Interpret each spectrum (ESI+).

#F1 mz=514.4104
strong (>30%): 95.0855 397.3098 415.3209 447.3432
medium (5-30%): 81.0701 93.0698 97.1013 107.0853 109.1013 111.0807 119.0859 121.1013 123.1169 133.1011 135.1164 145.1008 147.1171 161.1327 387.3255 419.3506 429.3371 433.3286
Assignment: Ion C29H56NO6+, likely [M+NH4]+ of C29H52O6; structure open. Estimated probability 0.97. tR 690 s.
Annotated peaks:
- m/z 429.3371 C28H45O3+ (loss of CH11NO3)
- m/z 415.3209 C27H43O3+ (loss of C2H13NO3)
- m/z 397.3098 C27H41O2+
- m/z 387.3255 C26H43O2+
- m/z 161.1327 C12H17+
- m/z 147.1171 C11H15+
- m/z 145.1008 C11H13+
- m/z 135.1164 C10H15+
- m/z 133.1011 C10H13+
- m/z 123.1169 C9H15+
- m/z 121.1013 C9H13+
- m/z 119.0859 C9H11+
- m/z 111.0807 C7H11O+
- m/z 109.1013 C8H13+
- m/z 107.0853 C8H11+
- m/z 97.1013 C7H13+
- m/z 95.0855 C7H11+
- m/z 93.0698 C7H9+
- m/z 81.0701 C6H9+

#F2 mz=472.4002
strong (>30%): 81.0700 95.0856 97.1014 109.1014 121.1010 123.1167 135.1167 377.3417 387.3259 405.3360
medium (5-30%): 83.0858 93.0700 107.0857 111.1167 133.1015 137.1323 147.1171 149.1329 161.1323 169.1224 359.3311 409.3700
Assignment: The ion is C27H54NO5+. Estimated probability 1.00. tR 682 s.
Annotated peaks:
- m/z 405.3360 C26H45O3+ (loss of CH9NO2)
- m/z 387.3259 C26H43O2+ (loss of CH11NO3)
- m/z 377.3417 C25H45O2+ (loss of C2H9NO3)
- m/z 359.3311 C25H43O+
- m/z 169.1224 C10H17O2+
- m/z 161.1323 C12H17+
- m/z 149.1329 C11H17+
- m/z 147.1171 C11H15+
- m/z 137.1323 C10H17+
- m/z 135.1167 C10H15+
- m/z 133.1015 C10H13+
- m/z 123.1167 C9H15+
- m/z 121.1010 C9H13+
- m/z 111.1167 C8H15+
- m/z 109.1014 C8H13+
- m/z 107.0857 C8H11+
- m/z 97.1014 C7H13+
- m/z 95.0856 C7H11+
- m/z 93.0700 C7H9+
- m/z 83.0858 C6H11+
- m/z 81.0700 C6H9+

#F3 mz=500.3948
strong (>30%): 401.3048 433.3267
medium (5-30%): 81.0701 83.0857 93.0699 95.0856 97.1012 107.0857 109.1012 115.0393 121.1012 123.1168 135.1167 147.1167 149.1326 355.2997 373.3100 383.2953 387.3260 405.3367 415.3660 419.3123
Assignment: Ion C28H54NO6+, likely [M+NH4]+ of C28H50O6; structure open. Estimated probability 0.99. tR 680 s.
Annotated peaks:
- m/z 405.3367 C26H45O3+ (loss of C2H9NO3)
- m/z 401.3048 C26H41O3+ (loss of C2H13NO3)
- m/z 387.3260 C26H43O2+
- m/z 383.2953 C26H39O2+
- m/z 373.3100 C25H41O2+
- m/z 355.2997 C25H39O+
- m/z 149.1326 C11H17+
- m/z 147.1167 C11H15+
- m/z 135.1167 C10H15+
- m/z 123.1168 C9H15+
- m/z 121.1012 C9H13+
- m/z 115.0393 C5H7O3+
- m/z 109.1012 C8H13+
- m/z 107.0857 C8H11+
- m/z 97.1012 C7H13+
- m/z 95.0856 C7H11+
- m/z 93.0699 C7H9+
- m/z 83.0857 C6H11+
- m/z 81.0701 C6H9+

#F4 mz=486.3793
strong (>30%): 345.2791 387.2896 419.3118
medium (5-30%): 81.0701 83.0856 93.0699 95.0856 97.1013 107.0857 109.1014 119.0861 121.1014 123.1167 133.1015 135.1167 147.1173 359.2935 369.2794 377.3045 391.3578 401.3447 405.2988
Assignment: Ion C27H52NO6+, likely [M+NH4]+ of C27H48O6; structure open. Estimated probability 0.98. tR 682 s.
Annotated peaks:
- m/z 391.3578 C26H47O2+ (loss of CH5NO4)
- m/z 387.2896 C25H39O3+ (loss of C2H13NO3)
- m/z 377.3045 C24H41O3+
- m/z 369.2794 C25H37O2+
- m/z 359.2935 C24H39O2+
- m/z 147.1173 C11H15+
- m/z 135.1167 C10H15+
- m/z 133.1015 C10H13+
- m/z 123.1167 C9H15+
- m/z 121.1014 C9H13+
- m/z 119.0861 C9H11+
- m/z 109.1014 C8H13+
- m/z 107.0857 C8H11+
- m/z 97.1013 C7H13+
- m/z 95.0856 C7H11+
- m/z 93.0699 C7H9+
- m/z 83.0856 C6H11+
- m/z 81.0701 C6H9+

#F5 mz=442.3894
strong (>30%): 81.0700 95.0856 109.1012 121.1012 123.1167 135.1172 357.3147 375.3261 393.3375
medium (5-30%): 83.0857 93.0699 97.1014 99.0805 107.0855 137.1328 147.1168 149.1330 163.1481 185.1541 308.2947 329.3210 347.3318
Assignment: The ion is C26H52NO4+. Estimated probability 1.00. tR 684 s.
Annotated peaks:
- m/z 393.3375 C25H45O3+ (loss of CH7NO)
- m/z 375.3261 C25H43O2+ (loss of CH9NO2)
- m/z 357.3147 C25H41O+ (loss of CH11NO3)
- m/z 347.3318 C24H43O+ (loss of C2H9NO3)
- m/z 329.3210 C24H41+
- m/z 308.2947 C20H38NO+
- m/z 185.1541 C11H21O2+
- m/z 163.1481 C12H19+
- m/z 149.1330 C11H17+
- m/z 147.1168 C11H15+
- m/z 137.1328 C10H17+
- m/z 135.1172 C10H15+
- m/z 123.1167 C9H15+
- m/z 121.1012 C9H13+
- m/z 109.1012 C8H13+
- m/z 107.0855 C8H11+
- m/z 99.0805 C6H11O+
- m/z 97.1014 C7H13+
- m/z 95.0856 C7H11+
- m/z 93.0699 C7H9+
- m/z 83.0857 C6H11+
- m/z 81.0700 C6H9+

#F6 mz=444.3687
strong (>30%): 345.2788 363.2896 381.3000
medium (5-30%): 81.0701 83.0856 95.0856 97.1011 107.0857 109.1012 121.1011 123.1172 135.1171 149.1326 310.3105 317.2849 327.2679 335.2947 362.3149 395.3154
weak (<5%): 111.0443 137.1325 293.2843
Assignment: The ion is C25H50NO5+. Estimated probability 1.00. tR 693 s.
Annotated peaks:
- m/z 395.3154 C24H43O4+ (loss of CH7NO)
- m/z 381.3000 C23H41O4+ (loss of C2H9NO)
- m/z 363.2896 C23H39O3+ (loss of C2H11NO2)
- m/z 345.2788 C23H37O2+ (loss of C2H13NO3)
- m/z 335.2947 C22H39O2+
- m/z 327.2679 C23H35O+
- m/z 317.2849 C22H37O+
- m/z 310.3105 C20H40NO+
- m/z 293.2843 C20H37O+
- m/z 149.1326 C11H17+
- m/z 137.1325 C10H17+
- m/z 135.1171 C10H15+
- m/z 123.1172 C9H15+
- m/z 121.1011 C9H13+
- m/z 111.0443 C6H7O2+
- m/z 109.1012 C8H13+
- m/z 107.0857 C8H11+
- m/z 97.1011 C7H13+
- m/z 95.0856 C7H11+
- m/z 83.0856 C6H11+
- m/z 81.0701 C6H9+

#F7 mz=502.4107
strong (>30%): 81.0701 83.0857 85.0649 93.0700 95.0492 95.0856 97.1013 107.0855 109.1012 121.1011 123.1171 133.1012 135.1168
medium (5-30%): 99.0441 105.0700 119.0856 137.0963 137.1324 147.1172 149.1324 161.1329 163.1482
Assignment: Tentative composition C28H56NO6+. Estimated probability 0.56. tR 687 s.
Annotated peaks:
- m/z 163.1482 C12H19+
- m/z 161.1329 C12H17+
- m/z 149.1324 C11H17+
- m/z 147.1172 C11H15+
- m/z 137.1324 C10H17+
- m/z 137.0963 C9H13O+
- m/z 135.1168 C10H15+
- m/z 133.1012 C10H13+
- m/z 123.1171 C9H15+
- m/z 121.1011 C9H13+
- m/z 119.0856 C9H11+
- m/z 109.1012 C8H13+
- m/z 107.0855 C8H11+
- m/z 105.0700 C8H9+
- m/z 99.0441 C5H7O2+
- m/z 97.1013 C7H13+
- m/z 95.0856 C7H11+
- m/z 95.0492 C6H7O+
- m/z 93.0700 C7H9+
- m/z 85.0649 C5H9O+
- m/z 83.0857 C6H11+
- m/z 81.0701 C6H9+

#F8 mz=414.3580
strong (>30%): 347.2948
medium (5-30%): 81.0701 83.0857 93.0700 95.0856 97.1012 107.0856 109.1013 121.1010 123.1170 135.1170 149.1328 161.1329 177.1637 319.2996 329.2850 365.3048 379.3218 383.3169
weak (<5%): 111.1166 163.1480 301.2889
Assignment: The ion is C24H48NO4+. Estimated probability 1.00. tR 685 s.
Annotated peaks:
- m/z 383.3169 C23H43O4+ (loss of CH5N)
- m/z 379.3218 C24H43O3+ (loss of H2O + NH3)
- m/z 365.3048 C23H41O3+ (loss of CH7NO)
- m/z 347.2948 C23H39O2+ (loss of CH9NO2)
- m/z 329.2850 C23H37O+ (loss of CH11NO3)
- m/z 319.2996 C22H39O+ (loss of C2H9NO3)
- m/z 301.2889 C22H37+
- m/z 177.1637 C13H21+
- m/z 163.1480 C12H19+
- m/z 161.1329 C12H17+
- m/z 149.1328 C11H17+
- m/z 135.1170 C10H15+
- m/z 123.1170 C9H15+
- m/z 121.1010 C9H13+
- m/z 111.1166 C8H15+
- m/z 109.1013 C8H13+
- m/z 107.0856 C8H11+
- m/z 97.1012 C7H13+
- m/z 95.0856 C7H11+
- m/z 93.0700 C7H9+
- m/z 83.0857 C6H11+
- m/z 81.0701 C6H9+

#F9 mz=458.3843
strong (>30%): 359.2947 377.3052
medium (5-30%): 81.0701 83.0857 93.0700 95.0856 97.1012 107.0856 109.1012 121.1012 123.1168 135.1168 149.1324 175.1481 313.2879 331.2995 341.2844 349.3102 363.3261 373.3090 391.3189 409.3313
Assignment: Ion C26H52NO5+, likely [M+NH4]+ of C26H48O5; structure open. Estimated probability 0.99. tR 690 s.
Annotated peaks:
- m/z 409.3313 C25H45O4+ (loss of CH7NO)
- m/z 377.3052 C24H41O3+ (loss of C2H11NO2)
- m/z 363.3261 C24H43O2+ (loss of C2H9NO3)
- m/z 359.2947 C24H39O2+ (loss of C2H13NO3)
- m/z 349.3102 C23H41O2+
- m/z 341.2844 C24H37O+
- m/z 331.2995 C23H39O+
- m/z 175.1481 C13H19+
- m/z 149.1324 C11H17+
- m/z 135.1168 C10H15+
- m/z 123.1168 C9H15+
- m/z 121.1012 C9H13+
- m/z 109.1012 C8H13+
- m/z 107.0856 C8H11+
- m/z 97.1012 C7H13+
- m/z 95.0856 C7H11+
- m/z 93.0700 C7H9+
- m/z 83.0857 C6H11+
- m/z 81.0701 C6H9+

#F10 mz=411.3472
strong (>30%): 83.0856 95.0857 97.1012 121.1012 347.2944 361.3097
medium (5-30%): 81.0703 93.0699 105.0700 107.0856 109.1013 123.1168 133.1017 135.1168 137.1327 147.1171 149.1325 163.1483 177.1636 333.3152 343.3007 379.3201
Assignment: The ion is C25H47O4+. Estimated probability 0.99. tR 692 s.
Annotated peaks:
- m/z 379.3201 C24H43O3+ (loss of CH4O)
- m/z 361.3097 C24H41O2+ (loss of CH6O2)
- m/z 347.2944 C23H39O2+ (loss of C2H8O2)
- m/z 343.3007 C24H39O+ (loss of CH8O3)
- m/z 333.3152 C23H41O+ (loss of C2H6O3)
- m/z 177.1636 C13H21+
- m/z 163.1483 C12H19+
- m/z 149.1325 C11H17+
- m/z 147.1171 C11H15+
- m/z 137.1327 C10H17+
- m/z 135.1168 C10H15+
- m/z 133.1017 C10H13+
- m/z 123.1168 C9H15+
- m/z 121.1012 C9H13+
- m/z 109.1013 C8H13+
- m/z 107.0856 C8H11+
- m/z 105.0700 C8H9+
- m/z 97.1012 C7H13+
- m/z 95.0857 C7H11+
- m/z 93.0699 C7H9+
- m/z 83.0856 C6H11+
- m/z 81.0703 C6H9+

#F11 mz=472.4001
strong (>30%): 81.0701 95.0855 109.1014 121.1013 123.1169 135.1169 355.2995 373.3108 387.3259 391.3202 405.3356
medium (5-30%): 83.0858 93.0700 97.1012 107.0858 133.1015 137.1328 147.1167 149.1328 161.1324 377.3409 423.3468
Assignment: The ion is C27H54NO5+. Estimated probability 1.00. tR 695 s.
Annotated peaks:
- m/z 423.3468 C26H47O4+ (loss of CH7NO)
- m/z 405.3356 C26H45O3+ (loss of CH9NO2)
- m/z 391.3202 C25H43O3+ (loss of C2H11NO2)
- m/z 387.3259 C26H43O2+ (loss of CH11NO3)
- m/z 377.3409 C25H45O2+ (loss of C2H9NO3)
- m/z 373.3108 C25H41O2+ (loss of C2H13NO3)
- m/z 355.2995 C25H39O+
- m/z 161.1324 C12H17+
- m/z 149.1328 C11H17+
- m/z 147.1167 C11H15+
- m/z 137.1328 C10H17+
- m/z 135.1169 C10H15+
- m/z 133.1015 C10H13+
- m/z 123.1169 C9H15+
- m/z 121.1013 C9H13+
- m/z 109.1014 C8H13+
- m/z 107.0858 C8H11+
- m/z 97.1012 C7H13+
- m/z 95.0855 C7H11+
- m/z 93.0700 C7H9+
- m/z 83.0858 C6H11+
- m/z 81.0701 C6H9+

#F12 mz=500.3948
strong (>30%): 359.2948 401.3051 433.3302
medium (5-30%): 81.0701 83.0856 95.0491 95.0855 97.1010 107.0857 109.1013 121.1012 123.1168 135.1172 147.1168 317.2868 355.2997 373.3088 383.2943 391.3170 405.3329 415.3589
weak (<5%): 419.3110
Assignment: Ion C28H54NO6+, likely [M+NH4]+ of C28H50O6; structure open. Estimated probability 0.96. tR 691 s.
Annotated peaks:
- m/z 433.3302 C27H45O4+ (loss of CH9NO2)
- m/z 401.3051 C26H41O3+ (loss of C2H13NO3)
- m/z 383.2943 C26H39O2+
- m/z 355.2997 C25H39O+
- m/z 147.1168 C11H15+
- m/z 135.1172 C10H15+
- m/z 123.1168 C9H15+
- m/z 121.1012 C9H13+
- m/z 109.1013 C8H13+
- m/z 107.0857 C8H11+
- m/z 97.1010 C7H13+
- m/z 95.0855 C7H11+
- m/z 95.0491 C6H7O+
- m/z 83.0856 C6H11+
- m/z 81.0701 C6H9+

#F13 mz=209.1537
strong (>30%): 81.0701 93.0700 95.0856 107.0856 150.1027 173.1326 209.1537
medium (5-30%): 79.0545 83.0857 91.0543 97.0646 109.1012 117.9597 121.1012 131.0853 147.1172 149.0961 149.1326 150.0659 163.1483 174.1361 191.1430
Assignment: The ion is C13H21O2+. Estimated probability 1.00. tR 680 s.
Annotated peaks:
- m/z 209.1537 precursor
- m/z 191.1430 C13H19O+ (loss of H2O)
- m/z 173.1326 C13H17+ (loss of 2 H2O)
- m/z 163.1483 C12H19+ (loss of CH2O2)
- m/z 149.1326 C11H17+ (loss of C2H4O2)
- m/z 149.0961 C10H13O+ (loss of C3H8O)
- m/z 147.1172 C11H15+ (loss of C2H6O2)
- m/z 131.0853 C10H11+ (loss of C3H10O2)
- m/z 121.1012 C9H13+ (loss of C4H8O2)
- m/z 109.1012 C8H13+
- m/z 107.0856 C8H11+
- m/z 97.0646 C6H9O+
- m/z 95.0856 C7H11+
- m/z 93.0700 C7H9+
- m/z 91.0543 C7H7+
- m/z 83.0857 C6H11+
- m/z 81.0701 C6H9+
- m/z 79.0545 C6H7+

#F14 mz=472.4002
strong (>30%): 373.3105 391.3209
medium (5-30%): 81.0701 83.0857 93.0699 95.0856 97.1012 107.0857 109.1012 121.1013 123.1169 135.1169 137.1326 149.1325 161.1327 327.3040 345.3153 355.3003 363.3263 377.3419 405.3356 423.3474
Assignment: The ion is C27H54NO5+. Estimated probability 1.00. tR 701 s.
Annotated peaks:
- m/z 423.3474 C26H47O4+ (loss of CH7NO)
- m/z 405.3356 C26H45O3+ (loss of CH9NO2)
- m/z 391.3209 C25H43O3+ (loss of C2H11NO2)
- m/z 377.3419 C25H45O2+ (loss of C2H9NO3)
- m/z 373.3105 C25H41O2+ (loss of C2H13NO3)
- m/z 363.3263 C24H43O2+
- m/z 355.3003 C25H39O+
- m/z 345.3153 C24H41O+
- m/z 327.3040 C24H39+
- m/z 161.1327 C12H17+
- m/z 149.1325 C11H17+
- m/z 137.1326 C10H17+
- m/z 135.1169 C10H15+
- m/z 123.1169 C9H15+
- m/z 121.1013 C9H13+
- m/z 109.1012 C8H13+
- m/z 107.0857 C8H11+
- m/z 97.1012 C7H13+
- m/z 95.0856 C7H11+
- m/z 93.0699 C7H9+
- m/z 83.0857 C6H11+
- m/z 81.0701 C6H9+

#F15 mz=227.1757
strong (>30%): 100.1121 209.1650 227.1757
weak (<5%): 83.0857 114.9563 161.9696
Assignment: The ion is C12H23N2O2+. Estimated probability 1.00. tR 694 s.
Annotated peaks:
- m/z 227.1757 precursor
- m/z 209.1650 C12H21N2O+ (loss of H2O)
- m/z 100.1121 C6H14N+
- m/z 83.0857 C6H11+

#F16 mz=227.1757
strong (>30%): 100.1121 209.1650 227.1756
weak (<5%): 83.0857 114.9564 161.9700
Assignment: The ion is C12H23N2O2+. Estimated probability 1.00. tR 702 s.
Annotated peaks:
- m/z 227.1756 precursor
- m/z 209.1650 C12H21N2O+ (loss of H2O)
- m/z 100.1121 C6H14N+

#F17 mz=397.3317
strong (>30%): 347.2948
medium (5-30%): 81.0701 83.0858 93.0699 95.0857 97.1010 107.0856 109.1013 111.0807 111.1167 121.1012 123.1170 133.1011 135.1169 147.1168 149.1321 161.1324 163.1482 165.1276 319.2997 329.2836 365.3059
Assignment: The ion is C24H45O4+. Likely class: Fatty Acyls. Estimated probability 0.99. tR 686 s.
Annotated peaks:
- m/z 365.3059 C23H41O3+ (loss of CH4O)
- m/z 347.2948 C23H39O2+ (loss of CH6O2)
- m/z 329.2836 C23H37O+ (loss of CH8O3)
- m/z 319.2997 C22H39O+ (loss of C2H6O3)
- m/z 165.1276 C11H17O+
- m/z 163.1482 C12H19+
- m/z 161.1324 C12H17+
- m/z 149.1321 C11H17+
- m/z 147.1168 C11H15+
- m/z 135.1169 C10H15+
- m/z 133.1011 C10H13+
- m/z 123.1170 C9H15+
- m/z 121.1012 C9H13+
- m/z 111.1167 C8H15+
- m/z 111.0807 C7H11O+
- m/z 109.1013 C8H13+
- m/z 107.0856 C8H11+
- m/z 97.1010 C7H13+
- m/z 95.0857 C7H11+
- m/z 93.0699 C7H9+
- m/z 83.0858 C6H11+
- m/z 81.0701 C6H9+

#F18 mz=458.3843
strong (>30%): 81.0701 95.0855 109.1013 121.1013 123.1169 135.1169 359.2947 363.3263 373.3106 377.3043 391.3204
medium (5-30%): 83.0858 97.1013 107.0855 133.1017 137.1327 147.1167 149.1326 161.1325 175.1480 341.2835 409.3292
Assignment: The ion is C26H52NO5+. Estimated probability 1.00. tR 684 s.
Annotated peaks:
- m/z 391.3204 C25H43O3+ (loss of CH9NO2)
- m/z 377.3043 C24H41O3+ (loss of C2H11NO2)
- m/z 373.3106 C25H41O2+ (loss of CH11NO3)
- m/z 363.3263 C24H43O2+ (loss of C2H9NO3)
- m/z 359.2947 C24H39O2+ (loss of C2H13NO3)
- m/z 341.2835 C24H37O+
- m/z 175.1480 C13H19+
- m/z 161.1325 C12H17+
- m/z 149.1326 C11H17+
- m/z 147.1167 C11H15+
- m/z 137.1327 C10H17+
- m/z 135.1169 C10H15+
- m/z 133.1017 C10H13+
- m/z 123.1169 C9H15+
- m/z 121.1013 C9H13+
- m/z 109.1013 C8H13+
- m/z 107.0855 C8H11+
- m/z 97.1013 C7H13+
- m/z 95.0855 C7H11+
- m/z 83.0858 C6H11+
- m/z 81.0701 C6H9+

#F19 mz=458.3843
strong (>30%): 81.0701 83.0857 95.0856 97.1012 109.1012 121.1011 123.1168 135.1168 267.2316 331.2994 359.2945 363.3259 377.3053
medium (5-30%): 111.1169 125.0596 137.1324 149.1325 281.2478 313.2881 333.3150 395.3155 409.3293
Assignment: The ion is C26H52NO5+. Estimated probability 1.00. tR 696 s.
Annotated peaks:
- m/z 395.3155 C24H43O4+ (loss of C2H9NO)
- m/z 377.3053 C24H41O3+ (loss of C2H11NO2)
- m/z 363.3259 C24H43O2+ (loss of C2H9NO3)
- m/z 359.2945 C24H39O2+ (loss of C2H13NO3)
- m/z 333.3150 C23H41O+
- m/z 331.2994 C23H39O+
- m/z 313.2881 C23H37+
- m/z 281.2478 C18H33O2+
- m/z 267.2316 C17H31O2+
- m/z 149.1325 C11H17+
- m/z 137.1324 C10H17+
- m/z 135.1168 C10H15+
- m/z 125.0596 C7H9O2+
- m/z 123.1168 C9H15+
- m/z 121.1011 C9H13+
- m/z 111.1169 C8H15+
- m/z 109.1012 C8H13+
- m/z 97.1012 C7H13+
- m/z 95.0856 C7H11+
- m/z 83.0857 C6H11+
- m/z 81.0701 C6H9+

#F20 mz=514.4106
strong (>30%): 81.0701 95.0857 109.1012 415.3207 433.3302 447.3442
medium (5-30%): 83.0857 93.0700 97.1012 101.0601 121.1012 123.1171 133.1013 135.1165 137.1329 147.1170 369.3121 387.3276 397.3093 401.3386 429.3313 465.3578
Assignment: Ion C29H56NO6+, likely [M+NH4]+ of C29H52O6; structure open. Estimated probability 0.99. tR 682 s.
Annotated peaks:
- m/z 465.3578 C28H49O5+ (loss of CH7NO)
- m/z 433.3302 C27H45O4+ (loss of C2H11NO2)
- m/z 415.3207 C27H43O3+ (loss of C2H13NO3)
- m/z 397.3093 C27H41O2+
- m/z 147.1170 C11H15+
- m/z 137.1329 C10H17+
- m/z 135.1165 C10H15+
- m/z 133.1013 C10H13+
- m/z 123.1171 C9H15+
- m/z 121.1012 C9H13+
- m/z 109.1012 C8H13+
- m/z 101.0601 C5H9O2+
- m/z 97.1012 C7H13+
- m/z 95.0857 C7H11+
- m/z 93.0700 C7H9+
- m/z 83.0857 C6H11+
- m/z 81.0701 C6H9+

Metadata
Source given for the study: environmental samples
MS platform: Q Exactive
Method: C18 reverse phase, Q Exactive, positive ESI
Extract: solid phase extraction (PPL), methanol
Material: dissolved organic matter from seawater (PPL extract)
Study: Lab ETNP 2017 and 2018
Accession: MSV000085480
